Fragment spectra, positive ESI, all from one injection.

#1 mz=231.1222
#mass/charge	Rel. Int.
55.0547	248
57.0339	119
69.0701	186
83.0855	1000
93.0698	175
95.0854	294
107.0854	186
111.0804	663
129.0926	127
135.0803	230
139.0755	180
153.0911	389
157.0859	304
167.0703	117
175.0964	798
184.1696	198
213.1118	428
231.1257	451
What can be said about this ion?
Ion formula C11H19O5+; adduct and structure open. Retention 131 s.

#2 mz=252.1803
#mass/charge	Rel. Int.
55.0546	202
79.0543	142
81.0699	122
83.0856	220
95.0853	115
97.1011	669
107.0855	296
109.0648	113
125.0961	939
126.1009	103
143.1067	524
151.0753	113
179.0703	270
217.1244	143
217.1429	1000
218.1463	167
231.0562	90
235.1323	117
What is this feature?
Likely formula C11H22O5 ([M+NH4]+, ion C11H26NO5+). Retention 132 s.

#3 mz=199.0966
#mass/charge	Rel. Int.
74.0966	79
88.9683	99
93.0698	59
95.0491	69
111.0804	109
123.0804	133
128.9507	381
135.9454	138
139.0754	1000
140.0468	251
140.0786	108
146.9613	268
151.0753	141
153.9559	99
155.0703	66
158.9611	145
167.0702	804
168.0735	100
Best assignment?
Likely formula C10H14O4 ([M+H]+, ion C10H15O4+). Retention 133 s.

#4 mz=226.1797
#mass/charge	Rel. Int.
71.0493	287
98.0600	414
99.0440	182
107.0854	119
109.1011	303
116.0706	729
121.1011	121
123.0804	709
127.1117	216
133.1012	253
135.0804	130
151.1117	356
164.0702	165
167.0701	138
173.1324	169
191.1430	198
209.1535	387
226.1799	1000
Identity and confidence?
Ion formula C13H24NO2+; adduct and structure open. Retention 133 s.

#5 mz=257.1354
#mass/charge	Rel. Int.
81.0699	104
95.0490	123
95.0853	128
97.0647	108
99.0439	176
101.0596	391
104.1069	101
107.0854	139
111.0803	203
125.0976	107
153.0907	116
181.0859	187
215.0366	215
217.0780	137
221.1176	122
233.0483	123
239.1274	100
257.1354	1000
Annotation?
Likely formula C11H22O5 ([M+Na]+, ion C11H22NaO5+). This ion alone may not settle the call. Retention 133 s.

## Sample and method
Organism: Homo sapiens
Acquired on: Q Exactive
Preparation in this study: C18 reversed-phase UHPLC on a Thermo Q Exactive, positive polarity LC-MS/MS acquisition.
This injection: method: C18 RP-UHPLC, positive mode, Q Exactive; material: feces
Project: ONR HumanStudy
MassIVE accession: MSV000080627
